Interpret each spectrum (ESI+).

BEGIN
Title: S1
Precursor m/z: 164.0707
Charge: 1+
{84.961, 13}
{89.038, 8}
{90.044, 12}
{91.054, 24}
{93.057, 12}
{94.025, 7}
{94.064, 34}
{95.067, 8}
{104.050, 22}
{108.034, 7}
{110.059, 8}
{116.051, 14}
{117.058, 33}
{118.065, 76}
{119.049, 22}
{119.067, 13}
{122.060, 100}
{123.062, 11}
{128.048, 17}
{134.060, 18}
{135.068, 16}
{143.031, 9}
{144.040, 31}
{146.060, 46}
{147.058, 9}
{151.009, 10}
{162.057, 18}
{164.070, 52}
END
Likely formula C9H9NO2 ([M+H]+, ion C9H10NO2+). Elutes at 167 s.
Chance of each structure for C9H9NO2 [M+H]+: 25% O=C1CCc2cccc(O)c2N1 | 11% 5-hydroxy-3,4-dihydro-2(1h)-quinolinone, O=C1CCc2c(O)cccc2N1 | 6% O=C1CCc2cc(O)ccc2N1 | 58% not listed
Peak assignments: m/z 164.070 precursor | m/z 146.060 C9H8NO+ (loss of H2O) | m/z 135.068 C8H9NO+• | m/z 134.060 C8H8NO+ (loss of CH2O) | m/z 128.048 C9H6N+ (loss of 2 H2O) | m/z 122.060 C7H8NO+ (loss of C2H2O) | m/z 119.049 C8H7O+ (loss of CH3NO) | m/z 118.065 C8H8N+ (loss of CH2O2) | m/z 117.058 C8H7N+• | m/z 110.059 C6H8NO+ (loss of C3H2O) | m/z 104.050 C7H6N+ (loss of C2H4O2) | m/z 94.064 C6H8N+ (loss of C3H2O2) | m/z 93.057 C6H7N+• | m/z 91.054 C7H7+ (loss of C2H3NO2) | m/z 89.038 C7H5+ (loss of C2H5NO2)

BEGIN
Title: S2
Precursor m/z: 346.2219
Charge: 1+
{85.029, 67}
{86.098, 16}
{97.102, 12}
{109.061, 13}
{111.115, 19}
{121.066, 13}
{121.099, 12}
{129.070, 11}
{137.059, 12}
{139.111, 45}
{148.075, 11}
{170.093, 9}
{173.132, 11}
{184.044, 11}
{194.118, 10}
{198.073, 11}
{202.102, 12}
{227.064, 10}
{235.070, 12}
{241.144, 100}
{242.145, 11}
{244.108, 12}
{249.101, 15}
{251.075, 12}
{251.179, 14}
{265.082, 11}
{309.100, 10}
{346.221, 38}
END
[M+H]+ of CAR 10:1;O2, C17H31NO6 (rule-based lipid annotation). Elutes at 203 s.
Peak assignments: m/z 346.221 precursor | m/z 241.144 C13H21O4+ | m/z 173.132 C13H17+ | m/z 148.075 C9H10NO+ | m/z 139.111 C9H15O+ | m/z 137.059 C8H9O2+ | m/z 129.070 C10H9+ | m/z 97.102 C7H13+ | m/z 85.029 C4H5O2+

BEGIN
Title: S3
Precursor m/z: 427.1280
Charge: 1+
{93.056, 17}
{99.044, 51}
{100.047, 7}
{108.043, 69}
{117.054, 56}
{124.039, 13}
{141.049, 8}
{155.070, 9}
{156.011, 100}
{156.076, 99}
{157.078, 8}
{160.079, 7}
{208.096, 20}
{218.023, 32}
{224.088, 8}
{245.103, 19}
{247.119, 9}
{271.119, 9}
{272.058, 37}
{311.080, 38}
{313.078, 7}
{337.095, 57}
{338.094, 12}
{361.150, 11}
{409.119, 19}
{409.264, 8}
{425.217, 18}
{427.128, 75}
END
Likely formula C17H22N4O7S ([M+H]+, ion C17H23N4O7S+). Likely class: Benzene and substituted derivatives. Elutes at 220 s.
Peak assignments: m/z 427.128 precursor | m/z 409.119 C17H21N4O6S+ (loss of H2O) | m/z 361.150 C17H21N4O5+ (loss of H2O2S) | m/z 338.094 C15H18N2O5S+• | m/z 337.095 C14H17N4O4S+ (loss of C3H6O3) | m/z 311.080 C12H15N4O4S+ | m/z 272.058 C11H14NO5S+ | m/z 247.119 C12H15N4O2+ | m/z 208.096 C11H14NO3+ | m/z 160.079 C7H14NOS+ | m/z 156.076 C6H10N3O2+ | m/z 156.011 C6H6NO2S+ | m/z 155.070 C8H11O3+ | m/z 141.049 C6H9N2S+ | m/z 124.039 C6H6NO2+ | m/z 117.054 C5H9O3+ | m/z 108.043 C6H6NO+ | m/z 99.044 C5H7O2+

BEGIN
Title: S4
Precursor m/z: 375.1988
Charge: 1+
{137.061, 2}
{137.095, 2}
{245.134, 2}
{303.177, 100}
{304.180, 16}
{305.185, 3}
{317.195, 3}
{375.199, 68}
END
Likely formula C16H32O8 ([M+Na]+, ion C16H32NaO8+). Likely class: Carboxylic acids and derivatives. Elutes at 220 s.
Chance of each structure for C16H32O8 [M+Na]+: 10% CCCOCCOCCOCCOCCOCCOCCC(=O)O | 8% CC(C)OCCOCCOCCOCCOCCOCCC(=O)O | 82% not listed

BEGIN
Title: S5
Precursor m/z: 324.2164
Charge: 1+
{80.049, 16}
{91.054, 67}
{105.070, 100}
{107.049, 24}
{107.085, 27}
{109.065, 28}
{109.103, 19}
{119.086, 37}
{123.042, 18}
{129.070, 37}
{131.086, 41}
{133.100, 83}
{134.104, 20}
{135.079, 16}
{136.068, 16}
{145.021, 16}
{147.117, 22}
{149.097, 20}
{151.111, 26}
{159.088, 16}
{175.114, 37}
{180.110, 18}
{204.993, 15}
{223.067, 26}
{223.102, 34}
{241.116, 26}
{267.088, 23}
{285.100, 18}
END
Ion formula C18H30NO4+; adduct and structure open. Elutes at 220 s.
Chance of each structure for C18H29NO4 [M+H]+: 16% JA-L-Ile, CCC=CCC1C(=O)CCC1CC(=O)NC(C(=O)O)C(C)CC | 84% not listed
Peak assignments: m/z 151.111 C10H15O+ | m/z 149.097 C10H13O+ | m/z 147.117 C11H15+ | m/z 135.079 C9H11O+ | m/z 133.100 C10H13+ | m/z 131.086 C10H11+ | m/z 129.070 C10H9+ | m/z 119.086 C9H11+ | m/z 109.065 C7H9O+ | m/z 107.085 C8H11+ | m/z 107.049 C7H7O+ | m/z 105.070 C8H9+ | m/z 91.054 C7H7+ | m/z 80.049 C5H6N+

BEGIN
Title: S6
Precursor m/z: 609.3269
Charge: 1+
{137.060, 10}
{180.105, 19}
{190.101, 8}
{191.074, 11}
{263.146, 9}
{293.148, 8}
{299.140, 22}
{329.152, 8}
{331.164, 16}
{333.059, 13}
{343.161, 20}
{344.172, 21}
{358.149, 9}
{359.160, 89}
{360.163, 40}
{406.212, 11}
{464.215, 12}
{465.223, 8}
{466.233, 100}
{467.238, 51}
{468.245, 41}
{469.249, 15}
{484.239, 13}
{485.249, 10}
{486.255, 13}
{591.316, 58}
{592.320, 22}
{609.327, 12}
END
Likely formula C33H44N4O7 ([M+H]+, ion C33H45N4O7+). Likely class: Tetrapyrroles and derivatives. Elutes at 237 s.
Peak assignments: m/z 609.327 precursor | m/z 591.316 C33H43N4O6+ (loss of H2O) | m/z 485.249 C28H37O7+ | m/z 468.245 C26H34N3O5+ | m/z 467.238 C28H35O6+ | m/z 465.223 C28H33O6+ | m/z 464.215 C26H30N3O5+ | m/z 406.212 C24H28N3O3+ | m/z 359.160 C19H23N2O5+ | m/z 343.161 C14H23N4O6+ | m/z 333.059 C17H9N4O4+ | m/z 331.164 C18H23N2O4+ | m/z 329.152 C23H21O2+ | m/z 299.140 C17H19N2O3+ | m/z 293.148 C15H21N2O4+ | m/z 137.060 C8H9O2+

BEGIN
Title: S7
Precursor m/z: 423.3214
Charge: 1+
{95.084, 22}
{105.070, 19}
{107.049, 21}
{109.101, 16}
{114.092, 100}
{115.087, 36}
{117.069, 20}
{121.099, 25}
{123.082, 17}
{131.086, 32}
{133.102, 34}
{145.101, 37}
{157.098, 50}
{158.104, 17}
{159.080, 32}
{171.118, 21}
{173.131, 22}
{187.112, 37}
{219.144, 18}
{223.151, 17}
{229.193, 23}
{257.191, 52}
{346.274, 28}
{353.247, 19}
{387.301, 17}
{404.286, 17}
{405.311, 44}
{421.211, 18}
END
Ion formula probably C24H43N2O4+. Elutes at 312 s.
Peak assignments: m/z 405.311 C24H41N2O3+ (loss of H2O) | m/z 387.301 C24H39N2O2+ (loss of 2 H2O) | m/z 346.274 C22H36NO2+ (loss of C2H7NO2) | m/z 187.112 C13H15O+ | m/z 173.131 C13H17+ | m/z 159.080 C11H11O+ | m/z 157.098 C7H13N2O2+ | m/z 145.101 C11H13+ | m/z 133.102 C10H13+ | m/z 131.086 C10H11+ | m/z 117.069 C9H9+ | m/z 115.087 C5H11N2O+ | m/z 114.092 C6H12NO+ | m/z 109.101 C8H13+ | m/z 107.049 C7H7O+ | m/z 105.070 C8H9+ | m/z 95.084 C7H11+

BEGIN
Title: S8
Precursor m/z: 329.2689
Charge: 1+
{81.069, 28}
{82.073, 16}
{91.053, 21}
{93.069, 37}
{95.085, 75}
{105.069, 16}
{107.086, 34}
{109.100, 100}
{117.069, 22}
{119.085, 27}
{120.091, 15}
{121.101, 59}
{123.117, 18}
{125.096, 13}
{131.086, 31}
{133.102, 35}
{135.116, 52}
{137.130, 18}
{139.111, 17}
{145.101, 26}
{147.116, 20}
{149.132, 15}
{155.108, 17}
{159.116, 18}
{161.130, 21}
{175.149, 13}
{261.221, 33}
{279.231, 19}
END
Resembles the [M+H]+ spectrum of 8-hydroxy-8-(3-octyloxiran-2-yl)octanoic acid (CCCCCCCCC1OC1C(O)CCCCCCC(=O)O, m/z 315.2530); the precursor differs by +CH2. That gives C19H36O4 ([M+H]+). Treat the relationship as a lead only. Elutes at 390 s.
Peak assignments: m/z 279.231 C18H31O2+ (loss of CH6O2) | m/z 261.221 C18H29O+ (loss of CH8O3) | m/z 175.149 C13H19+ | m/z 159.116 C12H15+ | m/z 149.132 C11H17+ | m/z 147.116 C11H15+ | m/z 145.101 C11H13+ | m/z 135.116 C10H15+ | m/z 133.102 C10H13+ | m/z 131.086 C10H11+ | m/z 125.096 C8H13O+ | m/z 123.117 C9H15+ | m/z 121.101 C9H13+ | m/z 119.085 C9H11+ | m/z 117.069 C9H9+ | m/z 109.100 C8H13+ | m/z 107.086 C8H11+ | m/z 105.069 C8H9+ | m/z 95.085 C7H11+ | m/z 93.069 C7H9+ | m/z 91.053 C7H7+ | m/z 81.069 C6H9+

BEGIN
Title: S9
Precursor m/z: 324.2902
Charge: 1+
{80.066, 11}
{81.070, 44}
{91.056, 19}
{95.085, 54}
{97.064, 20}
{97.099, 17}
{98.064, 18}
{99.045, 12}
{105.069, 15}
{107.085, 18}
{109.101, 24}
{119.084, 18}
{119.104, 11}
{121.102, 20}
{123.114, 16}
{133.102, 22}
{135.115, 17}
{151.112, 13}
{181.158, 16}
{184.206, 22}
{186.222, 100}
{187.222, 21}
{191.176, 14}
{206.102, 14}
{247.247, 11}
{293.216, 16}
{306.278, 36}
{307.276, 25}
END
Ion formula C20H38NO2+; adduct and structure open. Elutes at 434 s.
Peak assignments: m/z 306.278 C20H36NO+ (loss of H2O) | m/z 186.222 C12H28N+ | m/z 184.206 C12H26N+ | m/z 181.158 C12H21O+ | m/z 151.112 C10H15O+ | m/z 109.101 C8H13+ | m/z 107.085 C8H11+ | m/z 105.069 C8H9+ | m/z 99.045 C5H7O2+ | m/z 97.064 C6H9O+ | m/z 95.085 C7H11+ | m/z 81.070 C6H9+

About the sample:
Source: Mus musculus
Mass spectrometer: maXis
Material: feces
Treatment: 6SL in drinking water
Method: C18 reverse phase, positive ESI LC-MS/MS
Treatment stage: Treatment
Time: day of treatment: d3
Keywords: Metabolomics
